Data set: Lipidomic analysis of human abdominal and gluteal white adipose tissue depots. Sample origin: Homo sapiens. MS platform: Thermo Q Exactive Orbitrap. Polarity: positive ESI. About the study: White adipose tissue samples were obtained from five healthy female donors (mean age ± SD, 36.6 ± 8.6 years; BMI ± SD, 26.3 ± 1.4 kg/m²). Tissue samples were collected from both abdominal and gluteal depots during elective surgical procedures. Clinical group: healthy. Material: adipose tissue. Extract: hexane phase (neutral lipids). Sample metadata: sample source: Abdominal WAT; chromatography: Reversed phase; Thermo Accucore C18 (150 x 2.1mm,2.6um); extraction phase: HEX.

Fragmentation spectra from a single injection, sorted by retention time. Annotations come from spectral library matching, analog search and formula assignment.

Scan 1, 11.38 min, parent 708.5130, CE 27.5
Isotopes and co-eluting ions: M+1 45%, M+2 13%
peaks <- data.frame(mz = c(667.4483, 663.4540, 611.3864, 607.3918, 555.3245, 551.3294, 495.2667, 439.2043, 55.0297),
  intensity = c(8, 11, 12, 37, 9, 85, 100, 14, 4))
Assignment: Unassigned.

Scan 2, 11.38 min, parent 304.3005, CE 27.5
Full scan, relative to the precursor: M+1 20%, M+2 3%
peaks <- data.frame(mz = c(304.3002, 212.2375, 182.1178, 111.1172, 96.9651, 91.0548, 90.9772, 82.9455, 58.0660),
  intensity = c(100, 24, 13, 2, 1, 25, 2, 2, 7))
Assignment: [M]+ of C21H38N: Benzododecinium, CCCCCCCCCCCC[N+](C)(C)Cc1ccccc1, or an isomer much like it. Likely class: Benzene and substituted derivatives.
Structure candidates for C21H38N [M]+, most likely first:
  99% Benzododecinium, CCCCCCCCCCCC[N+](C)(C)Cc1ccccc1
  1% something else
Peaks:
  m/z 304.3002 precursor
  m/z 212.2375 C14H30N+ (loss of C7H8)
  m/z 111.1172 C8H15+ (loss of C13H23N)
  m/z 91.0548 C7H7+
  m/z 58.0660 C3H8N+

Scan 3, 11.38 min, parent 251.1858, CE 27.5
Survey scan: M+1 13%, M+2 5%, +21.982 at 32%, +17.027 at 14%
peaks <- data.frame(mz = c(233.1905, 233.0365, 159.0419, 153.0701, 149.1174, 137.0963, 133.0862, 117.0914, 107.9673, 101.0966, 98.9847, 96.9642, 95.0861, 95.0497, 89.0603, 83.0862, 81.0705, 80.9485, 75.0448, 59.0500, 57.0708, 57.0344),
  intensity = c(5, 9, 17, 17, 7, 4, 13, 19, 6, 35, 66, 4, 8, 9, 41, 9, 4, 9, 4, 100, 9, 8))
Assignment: C12H27O5+; most likely C12H26O5 as [M+H]+. No structure assigned.
Structure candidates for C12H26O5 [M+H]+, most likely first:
  31% Tetrapropylene glycol, CC(O)COC(C)COC(C)COC(C)CO
  6% 1-[2-[2-(2-hydroxypropoxy)propoxy]propoxy]propan-2-ol, CC(O)COCC(C)OCC(C)OCC(C)O
  5% 3-[3-[3-(3-hydroxypropoxy)propoxy]propoxy]propan-1-ol, OCCCOCCCOCCCOCCCO
  3% CC(O)COC(C)COCC(C)OCC(C)O
  55% something else
Peaks:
  m/z 149.1174 C7H17O3+ (loss of C5H10O2)
  m/z 137.0963 C9H13O+ (loss of C3H14O4)
  m/z 133.0862 C6H13O3+ (loss of C6H14O2)
  m/z 117.0914 C6H13O2+ (loss of C6H14O3)
  m/z 101.0966 C6H13O+ (loss of C6H14O4)
  m/z 95.0861 C7H11+ (loss of C5H16O5)
  m/z 95.0497 C6H7O+ (loss of C6H20O4)
  m/z 89.0603 C4H9O2+ (loss of C8H18O3)
  m/z 83.0862 C6H11+ (loss of C6H16O5)
  m/z 81.0705 C6H9+ (loss of C6H18O5)
  m/z 75.0448 C3H7O2+ (loss of C9H20O3)
  m/z 59.0500 C3H7O+ (loss of C9H20O4)
  m/z 57.0708 C4H9+ (loss of C8H18O5)
  m/z 57.0344 C3H5O+ (loss of C9H22O4)

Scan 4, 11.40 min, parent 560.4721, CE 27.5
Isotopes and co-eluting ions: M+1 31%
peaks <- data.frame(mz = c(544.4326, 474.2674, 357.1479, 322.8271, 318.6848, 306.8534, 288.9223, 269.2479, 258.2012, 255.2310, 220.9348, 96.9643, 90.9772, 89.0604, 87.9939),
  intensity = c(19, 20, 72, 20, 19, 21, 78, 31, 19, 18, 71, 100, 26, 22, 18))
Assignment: No annotation.

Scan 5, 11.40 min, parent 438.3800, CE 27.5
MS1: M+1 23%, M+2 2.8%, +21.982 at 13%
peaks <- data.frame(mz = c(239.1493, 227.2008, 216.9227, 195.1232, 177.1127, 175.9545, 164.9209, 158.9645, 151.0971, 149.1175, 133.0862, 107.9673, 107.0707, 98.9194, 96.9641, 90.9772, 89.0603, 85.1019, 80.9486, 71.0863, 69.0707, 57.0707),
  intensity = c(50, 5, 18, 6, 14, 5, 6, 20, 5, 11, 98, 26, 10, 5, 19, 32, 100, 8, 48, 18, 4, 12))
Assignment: C23H52NO6+; most likely C23H48O6 as [M+NH4]+. No structure assigned. Likely class: Organooxygen compounds.
Structure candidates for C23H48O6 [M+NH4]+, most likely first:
  30% 2-[2-[2-[2-(2-tridecoxyethoxy)ethoxy]ethoxy]ethoxy]ethanol, CCCCCCCCCCCCCOCCOCCOCCOCCOCCO
  7% CCCCCCCCCCCC(C)OCCOCCOCCOCCOCCO (in silico)
  63% something else
Peaks:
  m/z 239.1493 C10H23O6+ (loss of C13H29N)
  m/z 227.2008 C14H27O2+
  m/z 195.1232 C8H19O5+
  m/z 151.0971 C6H15O4+
  m/z 149.1175 C7H17O3+
  m/z 107.0707 C4H11O3+
  m/z 85.1019 C6H13+
  m/z 71.0863 C5H11+
  m/z 69.0707 C5H9+
  m/z 57.0707 C4H9+

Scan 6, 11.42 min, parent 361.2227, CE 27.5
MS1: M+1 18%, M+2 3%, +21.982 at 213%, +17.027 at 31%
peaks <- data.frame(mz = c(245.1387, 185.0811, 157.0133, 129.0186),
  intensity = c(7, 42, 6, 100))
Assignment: Level 2: Tributyl citrate | C18H32O7 | [M+H]+ | CCCCOC(=O)CC(O)(CC(=O)OCCCC)C(=O)OCCCC. (Carboxylic acids and derivatives).
Peaks:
  m/z 185.0811 C9H13O4+ (loss of C9H20O3)
  m/z 157.0133 C6H5O5+
  m/z 129.0186 C5H5O4+

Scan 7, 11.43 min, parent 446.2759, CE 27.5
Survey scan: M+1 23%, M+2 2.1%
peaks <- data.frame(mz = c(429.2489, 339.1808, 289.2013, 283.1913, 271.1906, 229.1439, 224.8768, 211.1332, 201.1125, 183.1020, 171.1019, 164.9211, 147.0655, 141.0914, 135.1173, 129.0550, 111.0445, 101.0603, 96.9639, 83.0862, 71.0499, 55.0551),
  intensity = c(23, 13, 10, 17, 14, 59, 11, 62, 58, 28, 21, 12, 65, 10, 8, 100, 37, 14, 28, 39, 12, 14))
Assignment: C22H40NO8+; most likely C22H36O8 as [M+NH4]+. No structure assigned.
Structure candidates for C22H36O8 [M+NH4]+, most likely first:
  9% O=C1CCCCC(=O)OCCCCOC(=O)CCCCC(=O)OCCCCCCO1 (in silico)
  4% CC1(C)COC(=O)CCCCC(=O)OCC(C)(C)COC(=O)CCCCC(=O)OC1
  3% O=C1CCCCCCC(=O)OCCCCOC(=O)CCCCC(=O)OCCCCO1 (in silico)
  84% something else
Peaks:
  m/z 429.2489 C22H37O8+ (loss of NH3)
  m/z 289.2013 C15H29O5+ (loss of C7H11NO3)
  m/z 283.1913 C16H27O4+ (loss of C6H13NO4)
  m/z 229.1439 C12H21O4+
  m/z 211.1332 C12H19O3+
  m/z 201.1125 C10H17O4+
  m/z 183.1020 C10H15O3+
  m/z 171.1019 C9H15O3+
  m/z 147.0655 C6H11O4+
  m/z 141.0914 C8H13O2+
  m/z 129.0550 C6H9O3+
  m/z 111.0445 C6H7O2+
  m/z 101.0603 C5H9O2+
  m/z 83.0862 C6H11+
  m/z 71.0499 C4H7O+
  m/z 55.0551 C4H7+

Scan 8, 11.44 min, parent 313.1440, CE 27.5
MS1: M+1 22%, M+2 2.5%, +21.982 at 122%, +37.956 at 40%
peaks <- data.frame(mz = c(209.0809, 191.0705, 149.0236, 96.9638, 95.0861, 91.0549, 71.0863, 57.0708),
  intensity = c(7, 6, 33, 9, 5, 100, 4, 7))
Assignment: [M+H]+ of C19H20O4: Benzyl butyl phthalate, CCCCOC(=O)c1ccccc1C(=O)OCc1ccccc1, or an isomer much like it.
Structure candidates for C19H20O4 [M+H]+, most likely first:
  91% Benzyl butyl phthalate, CCCCOC(=O)c1ccccc1C(=O)OCc1ccccc1
  9% something else
Peaks:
  m/z 209.0809 C11H13O4+ (loss of C8H8)
  m/z 191.0705 C11H11O3+ (loss of C8H10O)
  m/z 149.0236 C8H5O3+ (loss of C11H16O)
  m/z 95.0861 C7H11+
  m/z 91.0549 C7H7+
  m/z 71.0863 C5H11+
  m/z 57.0708 C4H9+
